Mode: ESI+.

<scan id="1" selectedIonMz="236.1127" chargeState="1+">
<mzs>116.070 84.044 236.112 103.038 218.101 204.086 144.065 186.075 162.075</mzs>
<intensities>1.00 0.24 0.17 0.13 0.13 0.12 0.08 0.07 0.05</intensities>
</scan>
Ion C9H18NO6+, likely [M+H]+ of C9H17NO6; structure open. Confidence 0.99. Eluted at 50 s.
Candidates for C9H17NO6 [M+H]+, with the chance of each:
  COC(=O)CCC(N)C(=O)OCC(O)CO (in silico), p=0.14
  other, p=0.86
Peak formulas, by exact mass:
  84.044 C4H6NO+
  103.038 C4H7O3+
  116.070 C5H10NO2+
  144.065 C6H10NO3+ (C3H8O3 lost)
  162.075 C6H12NO4+ (C3H6O2 lost)
  186.075 C8H12NO4+ (CH6O2 lost)
  204.086 C8H14NO5+ (CH4O lost)
  218.101 C9H16NO5+ (H2O lost)
  236.112 C9H18NO6+ (precursor)

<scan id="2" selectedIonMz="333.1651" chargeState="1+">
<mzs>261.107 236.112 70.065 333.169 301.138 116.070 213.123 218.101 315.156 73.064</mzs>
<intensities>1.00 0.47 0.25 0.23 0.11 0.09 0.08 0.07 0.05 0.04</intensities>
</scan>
Best ion formula, uncertain: C14H25N2O7+. Confidence 0.69. Eluted at 58 s.
Peak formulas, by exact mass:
  70.065 C4H8N+
  73.064 C4H9O+
  116.070 C5H10NO2+
  213.123 C10H17N2O3+
  218.101 C9H16NO5+
  236.112 C9H18NO6+ (C5H7NO lost)
  261.107 C10H17N2O6+ (C4H8O lost)
  301.138 C13H21N2O6+ (CH4O lost)

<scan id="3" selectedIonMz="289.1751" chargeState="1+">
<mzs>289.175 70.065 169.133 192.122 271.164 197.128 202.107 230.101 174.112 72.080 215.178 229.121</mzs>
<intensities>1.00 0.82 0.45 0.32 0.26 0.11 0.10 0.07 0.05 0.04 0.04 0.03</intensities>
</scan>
Ion C13H25N2O5+, likely [M+H]+ of C13H24N2O5; structure open. Confidence 0.98. Eluted at 65 s.
Candidates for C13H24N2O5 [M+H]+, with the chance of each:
  CC(C)C(NC(=O)C1CCCN1)C(=O)OCC(O)CO (in silico), p=0.22
  other, p=0.78
Peak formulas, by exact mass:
  70.065 C4H8N+
  72.080 C4H10N+
  169.133 C9H17N2O+
  174.112 C8H16NO3+
  192.122 C8H18NO4+ (C5H7NO lost)
  197.128 C10H17N2O2+ (C3H8O3 lost)
  202.107 C9H16NO4+ (C4H9NO lost)
  230.101 C10H16NO5+ (C3H9N lost)
  271.164 C13H23N2O4+ (H2O lost)
  289.175 C13H25N2O5+ (precursor)

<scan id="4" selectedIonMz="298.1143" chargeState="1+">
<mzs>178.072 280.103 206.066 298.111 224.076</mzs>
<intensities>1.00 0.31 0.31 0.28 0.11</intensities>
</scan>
Ion formula C11H16N5O5+; adduct and structure open. Confidence 1.00. Eluted at 68 s.
Peak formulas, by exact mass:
  178.072 C7H8N5O+
  206.066 C8H8N5O2+ (C3H8O3 lost)
  224.076 C8H10N5O3+ (C3H6O2 lost)
  280.103 C11H14N5O4+ (H2O lost)
  298.111 C11H16N5O5+ (precursor)

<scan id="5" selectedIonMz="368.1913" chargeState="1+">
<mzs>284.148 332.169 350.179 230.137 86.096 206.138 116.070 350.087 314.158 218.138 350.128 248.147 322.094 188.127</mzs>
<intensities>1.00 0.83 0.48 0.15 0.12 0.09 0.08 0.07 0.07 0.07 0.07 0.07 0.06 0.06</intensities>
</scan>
Ion C15H30NO9+, likely [M+H]+ of C15H29NO9; structure open. Confidence 0.83. Eluted at 72 s.
Peak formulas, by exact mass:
  86.096 C5H12N+
  116.070 C5H10NO2+
  188.127 C9H18NO3+
  206.138 C9H20NO4+
  218.138 C10H20NO4+
  230.137 C11H20NO4+
  284.148 C14H22NO5+ (CH8O4 lost)
  314.158 C15H24NO6+ (3 H2O lost)
  332.169 C15H26NO7+ (2 H2O lost)
  350.179 C15H28NO8+ (H2O lost)

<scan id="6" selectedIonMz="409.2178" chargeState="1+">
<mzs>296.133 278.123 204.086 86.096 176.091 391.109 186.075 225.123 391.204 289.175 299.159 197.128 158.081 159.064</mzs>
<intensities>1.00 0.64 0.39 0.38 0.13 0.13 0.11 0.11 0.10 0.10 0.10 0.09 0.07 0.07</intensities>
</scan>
Ion C17H33N2O9+, likely [M+H]+ of C17H32N2O9; structure open. Likely class: Carboxylic acids and derivatives. Confidence 0.89. Eluted at 83 s.
Candidates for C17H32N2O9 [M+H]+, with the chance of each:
  CCC(C)C(N)C(=O)NC(CCC(=O)OCC(O)CO)C(=O)OCC(O)CO (in silico), p=0.09
  CC(C)CC(N)C(=O)NC(CCC(=O)OCC(O)CO)C(=O)OCC(O)CO (in silico), p=0.06
  other, p=0.85
Peak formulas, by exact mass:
  86.096 C5H12N+
  158.081 C7H12NO3+
  159.064 C7H11O4+
  176.091 C7H14NO4+
  186.075 C8H12NO4+
  197.128 C10H17N2O2+
  204.086 C8H14NO5+
  278.123 C11H20NO7+
  289.175 C13H25N2O5+
  296.133 C11H22NO8+
  299.159 C14H23N2O5+

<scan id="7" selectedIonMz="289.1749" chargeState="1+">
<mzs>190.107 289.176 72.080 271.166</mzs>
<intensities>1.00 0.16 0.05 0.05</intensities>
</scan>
Ion C13H25N2O5+, likely [M+H]+ of C13H24N2O5; structure open. Confidence 0.99. Eluted at 87 s.
Candidates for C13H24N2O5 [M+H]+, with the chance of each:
  CC(C)C(N)C(=O)N1CCCC1C(=O)OCC(O)CO (in silico), p=0.23
  other, p=0.77
Peak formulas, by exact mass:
  72.080 C4H10N+
  190.107 C8H16NO4+ (C5H9NO lost)
  289.176 C13H25N2O5+ (precursor)

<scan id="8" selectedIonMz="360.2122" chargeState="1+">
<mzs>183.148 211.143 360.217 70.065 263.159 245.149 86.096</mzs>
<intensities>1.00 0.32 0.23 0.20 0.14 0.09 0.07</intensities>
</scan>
Ion C16H30N3O6+, likely [M+H]+ of C16H29N3O6; structure open. Likely class: Carboxylic acids and derivatives. Confidence 0.99. Eluted at 93 s.
Peak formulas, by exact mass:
  70.065 C4H8N+
  86.096 C5H12N+
  183.148 C10H19N2O+
  211.143 C11H19N2O2+
  245.149 C11H21N2O4+
  263.159 C11H23N2O5+ (C5H7NO lost)

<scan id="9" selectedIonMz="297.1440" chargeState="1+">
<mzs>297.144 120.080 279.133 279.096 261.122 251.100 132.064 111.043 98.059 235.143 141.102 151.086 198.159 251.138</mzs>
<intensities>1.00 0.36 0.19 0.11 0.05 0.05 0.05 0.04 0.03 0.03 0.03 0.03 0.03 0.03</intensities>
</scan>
Ion C14H21N2O5+, likely [M+H]+ of C14H20N2O5; structure open. Confidence 0.92. Eluted at 107 s.
Candidates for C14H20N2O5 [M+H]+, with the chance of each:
  NC(Cc1ccccc1)C(=O)NCC(=O)OCC(O)CO (in silico), p=0.22
  other, p=0.78
Peak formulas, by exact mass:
  98.059 C5H8NO+
  111.043 C6H7O2+
  120.080 C8H10N+
  132.064 C5H10NO3+
  141.102 C7H13N2O+
  151.086 C8H11N2O+
  235.143 C13H19N2O2+ (CH2O3 lost)
  251.138 C13H19N2O3+ (CH2O2 lost)
  261.122 C14H17N2O3+ (2 H2O lost)
  279.133 C14H19N2O4+ (H2O lost)
  297.144 C14H21N2O5+ (precursor)

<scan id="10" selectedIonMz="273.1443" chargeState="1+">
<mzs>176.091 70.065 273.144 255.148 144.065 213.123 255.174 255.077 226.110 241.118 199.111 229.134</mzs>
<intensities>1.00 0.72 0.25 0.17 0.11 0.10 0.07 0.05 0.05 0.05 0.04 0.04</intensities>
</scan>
Ion C12H21N2O5+, likely [M+H]+ of C12H20N2O5; structure open. Confidence 0.95. Eluted at 121 s.
Candidates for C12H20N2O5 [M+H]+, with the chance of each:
  COC(=O)CCC(NC(=O)C1CCCN1)C(=O)OC (in silico), p=0.19
  2-[[(2S)-pyrrolidine-2-carbonyl]amino]heptanedioic acid, O=C(O)CCCCC(NC(=O)C1CCCN1)C(=O)O, p=0.04
  other, p=0.77
Peak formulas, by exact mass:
  70.065 C4H8N+
  144.065 C6H10NO3+
  176.091 C7H14NO4+ (C5H7NO lost)
  213.123 C10H17N2O3+ (C2H4O2 lost)
  241.118 C11H17N2O4+ (CH4O lost)
  273.144 C12H21N2O5+ (precursor)

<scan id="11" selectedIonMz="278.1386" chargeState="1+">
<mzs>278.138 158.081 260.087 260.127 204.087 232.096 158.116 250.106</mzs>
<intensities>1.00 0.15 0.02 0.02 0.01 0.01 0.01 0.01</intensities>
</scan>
Best ion formula, uncertain: C15H20NO4+. Confidence 0.85. Eluted at 125 s.
Peak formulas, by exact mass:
  158.081 C7H12NO3+
  158.116 C8H16NO2+
  232.096 C13H14NO3+ (C2H6O lost)
  250.106 C13H16NO4+ (C2H4 lost)
  260.127 C15H18NO3+ (H2O lost)
  278.138 C15H20NO4+ (precursor)

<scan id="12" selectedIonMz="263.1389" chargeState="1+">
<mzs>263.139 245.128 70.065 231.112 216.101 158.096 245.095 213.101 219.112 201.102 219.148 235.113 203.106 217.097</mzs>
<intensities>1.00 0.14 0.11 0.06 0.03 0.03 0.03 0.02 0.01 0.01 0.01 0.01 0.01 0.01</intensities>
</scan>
Ion formula C14H19N2O3+; adduct and structure open. Confidence 0.99. Eluted at 147 s.
Peak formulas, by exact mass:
  70.065 C4H8N+
  158.096 C11H12N+
  201.102 C12H13N2O+ (C2H6O2 lost)
  203.106 C13H15O2+ (CH4N2O lost)
  213.101 C13H13N2O+ (CH6O2 lost)
  216.101 C13H14NO2+ (CH5NO lost)
  217.097 C12H13N2O2+ (C2H6O lost)
  219.112 C12H15N2O2+ (C2H4O lost)
  219.148 C13H19N2O+ (CO2 lost)
  231.112 C13H15N2O2+ (CH4O lost)
  245.128 C14H17N2O2+ (H2O lost)
  263.139 C14H19N2O3+ (precursor)

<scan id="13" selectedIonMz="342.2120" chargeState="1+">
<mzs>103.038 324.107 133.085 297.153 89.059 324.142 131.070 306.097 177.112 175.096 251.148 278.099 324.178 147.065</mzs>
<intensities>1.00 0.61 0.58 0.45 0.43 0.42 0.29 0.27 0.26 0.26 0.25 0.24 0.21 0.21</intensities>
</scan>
Ion C14H32NO8+, likely [M+NH4]+ of C14H28O8; structure open. Confidence 0.94. Eluted at 161 s.
Peak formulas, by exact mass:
  89.059 C4H9O2+
  103.038 C4H7O3+
  131.070 C6H11O3+
  133.085 C6H13O3+
  147.065 C6H11O4+
  175.096 C8H15O4+
  177.112 C8H17O4+
  251.148 C11H23O6+ (C3H9NO2 lost)
  297.153 C12H25O8+ (C2H7N lost)

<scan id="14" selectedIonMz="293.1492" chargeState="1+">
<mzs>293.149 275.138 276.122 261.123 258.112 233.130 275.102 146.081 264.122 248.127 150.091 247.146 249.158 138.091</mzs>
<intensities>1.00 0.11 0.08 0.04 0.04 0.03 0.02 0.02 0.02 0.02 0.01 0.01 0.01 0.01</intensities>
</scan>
Ion formula C15H21N2O4+; adduct and structure open. Confidence 0.99. Eluted at 179 s.
Peak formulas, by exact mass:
  138.091 C8H12NO+
  146.081 C6H12NO3+
  150.091 C9H12NO+
  248.127 C14H18NO3+ (CH3NO lost)
  249.158 C14H21N2O2+ (CO2 lost)
  258.112 C15H16NO3+ (H2O + NH3 lost)
  261.123 C14H17N2O3+ (CH4O lost)
  264.122 C14H18NO4+ (CH3N lost)
  275.138 C15H19N2O3+ (H2O lost)
  276.122 C15H18NO4+ (NH3 lost)
  293.149 C15H21N2O4+ (precursor)

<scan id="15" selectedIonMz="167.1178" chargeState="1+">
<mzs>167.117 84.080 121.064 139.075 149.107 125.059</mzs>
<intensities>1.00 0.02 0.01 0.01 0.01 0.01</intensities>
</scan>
Ion C9H15N2O+, likely [M+H]+ of C9H14N2O; structure open. Confidence 0.94. Eluted at 191 s.
Peak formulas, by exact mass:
  84.080 C5H10N+ (C4H5NO lost)
  121.064 C8H9O+ (CH6N2 lost)
  149.107 C9H13N2+ (H2O lost)
  167.117 C9H15N2O+ (precursor)

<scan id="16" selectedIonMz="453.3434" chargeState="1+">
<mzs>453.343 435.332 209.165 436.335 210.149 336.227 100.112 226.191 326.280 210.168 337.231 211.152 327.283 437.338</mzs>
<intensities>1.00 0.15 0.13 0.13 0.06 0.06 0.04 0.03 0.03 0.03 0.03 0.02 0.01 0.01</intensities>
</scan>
Ion formula C24H45N4O4+; adduct and structure open. Confidence 1.00. Eluted at 249 s.
Peak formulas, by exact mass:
  100.112 C6H14N+
  209.165 C12H21N2O+
  210.149 C12H20NO2+
  226.191 C12H24N3O+
  326.280 C18H36N3O2+
  336.227 C18H30N3O3+
  435.332 C24H43N4O3+ (H2O lost)
  453.343 C24H45N4O4+ (precursor)

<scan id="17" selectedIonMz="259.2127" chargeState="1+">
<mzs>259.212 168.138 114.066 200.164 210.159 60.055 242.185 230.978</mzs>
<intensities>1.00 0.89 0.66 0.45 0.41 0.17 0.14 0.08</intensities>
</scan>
Ion C12H27N4O2+, likely [M+H]+ of C12H26N4O2; structure open. Confidence 0.80. Eluted at 263 s.
Peak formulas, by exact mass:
  114.066 C4H8N3O+
  168.138 C10H18NO+ (C2H9N3O lost)
  200.164 C11H22NO2+ (CH5N3 lost)
  210.159 C11H20N3O+ (CH7NO lost)
  242.185 C12H24N3O2+ (NH3 lost)
  259.212 C12H27N4O2+ (precursor)

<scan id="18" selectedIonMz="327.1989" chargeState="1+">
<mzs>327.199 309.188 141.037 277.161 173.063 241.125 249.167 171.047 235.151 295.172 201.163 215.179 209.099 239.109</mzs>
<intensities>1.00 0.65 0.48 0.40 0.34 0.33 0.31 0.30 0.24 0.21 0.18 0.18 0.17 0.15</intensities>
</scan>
Ion formula C18H31O3S+; adduct and structure open. Confidence 0.97. Eluted at 271 s.
Peak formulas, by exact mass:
  141.037 C7H9OS+
  171.047 C8H11O2S+
  173.063 C8H13O2S+
  201.163 C15H21+
  209.099 C12H17OS+
  215.179 C16H23+
  235.151 C15H23S+ (C3H8O3 lost)
  239.109 C13H19O2S+ (C5H12O lost)
  241.125 C13H21O2S+ (C5H10O lost)
  249.167 C16H25S+ (C2H6O3 lost)
  277.161 C17H25OS+ (CH6O2 lost)
  295.172 C17H27O2S+ (CH4O lost)
  309.188 C18H29O2S+ (H2O lost)
  327.199 C18H31O3S+ (precursor)

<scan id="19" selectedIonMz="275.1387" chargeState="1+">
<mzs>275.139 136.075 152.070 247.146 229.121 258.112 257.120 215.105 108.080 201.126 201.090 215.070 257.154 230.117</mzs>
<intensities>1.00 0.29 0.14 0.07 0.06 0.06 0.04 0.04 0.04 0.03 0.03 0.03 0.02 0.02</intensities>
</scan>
Best ion formula, uncertain: C15H19N2O3+. Confidence 0.63. Eluted at 284 s.
Peak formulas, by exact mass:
  108.080 C7H10N+
  136.075 C8H10NO+
  152.070 C8H10NO2+
  201.090 C13H13O2+ (C2H6N2O lost)
  201.126 C14H17O+ (CH2N2O2 lost)
  215.070 C13H11O3+ (C2H8N2 lost)
  215.105 C14H15O2+ (CH4N2O lost)
  230.117 C14H16NO2+ (CH3NO lost)
  258.112 C15H16NO3+ (NH3 lost)
  275.139 C15H19N2O3+ (precursor)

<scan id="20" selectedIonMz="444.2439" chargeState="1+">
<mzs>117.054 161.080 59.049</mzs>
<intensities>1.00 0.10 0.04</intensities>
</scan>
Ion C18H38NO11+, likely [M+NH4]+ of C18H34O11; structure open. Confidence 0.97. Eluted at 286 s.
Candidates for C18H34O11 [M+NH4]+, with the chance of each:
  COC(=O)COCCOCCOCCOCCOCCOCCOCC(=O)OC, p=0.46
  O=C(O)CCOCCOCCOCCOCCOCCOCCOCCC(=O)O, p=0.05
  other, p=0.49
Peak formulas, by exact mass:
  59.049 C3H7O+
  117.054 C5H9O3+
  161.080 C7H13O4+

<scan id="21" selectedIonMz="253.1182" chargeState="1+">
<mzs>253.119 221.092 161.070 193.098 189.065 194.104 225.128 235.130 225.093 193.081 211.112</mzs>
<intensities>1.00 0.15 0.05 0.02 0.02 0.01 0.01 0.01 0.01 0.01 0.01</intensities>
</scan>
Ion C12H17N2O4+, likely [M+H]+ of C12H16N2O4; structure open. Confidence 0.77. Eluted at 300 s.
Candidates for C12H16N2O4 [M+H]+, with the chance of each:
  methyl 3-[5-(3-methoxy-3-oxopropyl)pyrazin-2-yl]propanoate, COC(=O)CCc1cnc(CCC(=O)OC)cn1, p=0.11
  COC(=O)Nc1cc(C)c(NC(=O)OC)cc1C (in silico), p=0.03
  other, p=0.86
Peak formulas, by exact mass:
  161.070 C9H9N2O+ (C3H8O3 lost)
  189.065 C10H9N2O2+ (C2H8O2 lost)
  221.092 C11H13N2O3+ (CH4O lost)
  253.119 C12H17N2O4+ (precursor)

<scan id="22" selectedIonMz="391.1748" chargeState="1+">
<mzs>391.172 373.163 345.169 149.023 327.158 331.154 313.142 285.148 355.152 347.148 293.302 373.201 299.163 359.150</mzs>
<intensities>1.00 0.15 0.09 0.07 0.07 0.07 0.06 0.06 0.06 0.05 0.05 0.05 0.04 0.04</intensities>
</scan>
Ion C21H27O7+, likely [M+H]+ of C21H26O7; structure open. Confidence 0.93. Eluted at 333 s.
Peak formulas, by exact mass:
  149.023 C8H5O3+
  285.148 C18H21O3+
  299.163 C19H23O3+ (C2H4O4 lost)
  313.142 C19H21O4+ (C2H6O3 lost)
  327.158 C20H23O4+ (CH2O2 + H2O lost)
  345.169 C20H25O5+ (CH2O2 lost)
  347.148 C19H23O6+ (C2H4O lost)
  355.152 C21H23O5+ (2 H2O lost)
  373.163 C21H25O6+ (H2O lost)
  391.172 C21H27O7+ (precursor)

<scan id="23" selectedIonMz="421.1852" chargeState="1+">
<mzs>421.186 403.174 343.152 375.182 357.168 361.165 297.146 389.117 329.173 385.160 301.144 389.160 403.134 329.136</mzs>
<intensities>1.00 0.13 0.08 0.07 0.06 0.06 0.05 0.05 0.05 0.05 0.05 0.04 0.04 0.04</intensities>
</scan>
Ion C22H29O8+, likely [M+H]+ of C22H28O8; structure open. Confidence 0.91. Eluted at 338 s.
Peak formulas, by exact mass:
  329.136 C19H21O5+ (C3H8O3 lost)
  329.173 C20H25O4+ (C2H4O4 lost)
  343.152 C20H23O5+ (C2H6O3 lost)
  357.168 C21H25O5+ (CH2O2 + H2O lost)
  403.174 C22H27O7+ (H2O lost)
  421.186 C22H29O8+ (precursor)

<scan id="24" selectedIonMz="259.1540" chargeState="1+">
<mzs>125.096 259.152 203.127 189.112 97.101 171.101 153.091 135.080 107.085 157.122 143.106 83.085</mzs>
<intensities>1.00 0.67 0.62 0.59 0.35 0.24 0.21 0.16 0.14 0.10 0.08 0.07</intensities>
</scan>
Ion C13H23O5+, likely [M+H]+ of C13H22O5; structure open. Confidence 0.70. Eluted at 338 s.
Peak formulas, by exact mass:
  83.085 C6H11+
  97.101 C7H13+
  107.085 C8H11+
  125.096 C8H13O+
  135.080 C9H11O+
  143.106 C8H15O2+
  153.091 C9H13O2+
  157.122 C9H17O2+
  171.101 C9H15O3+ (C4H8O2 lost)
  189.112 C9H17O4+ (C4H6O lost)
  203.127 C10H19O4+ (C3H4O lost)
  259.152 C13H23O5+ (precursor)

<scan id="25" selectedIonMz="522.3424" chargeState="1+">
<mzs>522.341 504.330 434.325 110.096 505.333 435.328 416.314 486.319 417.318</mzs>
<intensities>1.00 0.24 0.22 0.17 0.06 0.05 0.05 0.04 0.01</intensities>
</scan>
Best ion formula, uncertain: C29H48NO7+. Confidence 0.70. Eluted at 360 s.
Peak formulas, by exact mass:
  110.096 C7H12N+
  416.314 C26H42NO3+
  434.325 C26H44NO4+ (C3H4O3 lost)
  486.319 C29H44NO5+ (2 H2O lost)
  504.330 C29H46NO6+ (H2O lost)
  522.341 C29H48NO7+ (precursor)

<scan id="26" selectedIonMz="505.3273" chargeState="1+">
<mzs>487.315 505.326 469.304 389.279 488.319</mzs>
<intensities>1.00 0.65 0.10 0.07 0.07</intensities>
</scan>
Ion formula C28H45N2O6+; adduct and structure open. Confidence 0.97. Eluted at 374 s.
Peak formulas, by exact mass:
  389.279 C23H37N2O3+
  469.304 C28H41N2O4+ (2 H2O lost)
  487.315 C28H43N2O5+ (H2O lost)
  505.326 C28H45N2O6+ (precursor)

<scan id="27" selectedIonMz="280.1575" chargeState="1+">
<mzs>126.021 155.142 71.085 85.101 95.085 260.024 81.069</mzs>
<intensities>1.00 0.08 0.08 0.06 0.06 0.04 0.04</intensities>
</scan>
Ion C12H26NO4S+, likely [M+H]+ of C12H25NO4S; structure open. Confidence 0.96. Eluted at 393 s.
Peak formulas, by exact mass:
  71.085 C5H11+
  81.069 C6H9+
  85.101 C6H13+
  95.085 C7H11+
  126.021 C2H8NO3S+
  155.142 C10H19O+

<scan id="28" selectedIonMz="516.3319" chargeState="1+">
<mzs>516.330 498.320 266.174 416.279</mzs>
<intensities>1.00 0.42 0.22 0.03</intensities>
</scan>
Ion formula C30H46NO6+; adduct and structure open. Confidence 1.00. Eluted at 398 s.
Peak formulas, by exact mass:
  266.174 C15H24NO3+
  416.279 C25H38NO4+
  498.320 C30H44NO5+ (H2O lost)
  516.330 C30H46NO6+ (precursor)

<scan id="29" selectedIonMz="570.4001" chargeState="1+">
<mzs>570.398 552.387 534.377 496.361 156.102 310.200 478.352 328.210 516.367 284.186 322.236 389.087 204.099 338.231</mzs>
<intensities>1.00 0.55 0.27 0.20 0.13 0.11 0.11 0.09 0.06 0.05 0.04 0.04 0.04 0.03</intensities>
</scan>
Ion C31H56NO8+, likely [M+H]+ of C31H55NO8; structure open. Confidence 0.74. Eluted at 401 s.
Peak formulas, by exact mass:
  156.102 C8H14NO2+
  310.200 C17H28NO4+
  322.236 C19H32NO3+
  328.210 C17H30NO5+
  338.231 C19H32NO4+
  478.352 C28H48NO5+ (C3H8O3 lost)
  496.361 C28H50NO6+ (C3H6O2 lost)
  516.367 C31H50NO5+ (3 H2O lost)
  534.377 C31H52NO6+ (2 H2O lost)
  552.387 C31H54NO7+ (H2O lost)
  570.398 C31H56NO8+ (precursor)

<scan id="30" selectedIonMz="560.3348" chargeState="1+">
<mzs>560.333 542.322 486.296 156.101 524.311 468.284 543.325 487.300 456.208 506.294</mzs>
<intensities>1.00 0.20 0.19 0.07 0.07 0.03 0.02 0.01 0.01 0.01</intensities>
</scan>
Best formula C28H50NO8P as [M+H]+; not identified further. Eluted at 402 s.
Peak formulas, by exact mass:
  156.101 C8H14NO2+
  468.284 C25H43NO5P+ (C3H8O3 lost)
  486.296 C25H45NO6P+ (C3H6O2 lost)
  524.311 C28H47NO6P+ (2 H2O lost)
  542.322 C28H49NO7P+ (H2O lost)
  560.333 C28H51NO8P+ (precursor)

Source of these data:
Source given for the study: environmental samples
Mass spectrometer: LTQ Orbitrap Elite
Material: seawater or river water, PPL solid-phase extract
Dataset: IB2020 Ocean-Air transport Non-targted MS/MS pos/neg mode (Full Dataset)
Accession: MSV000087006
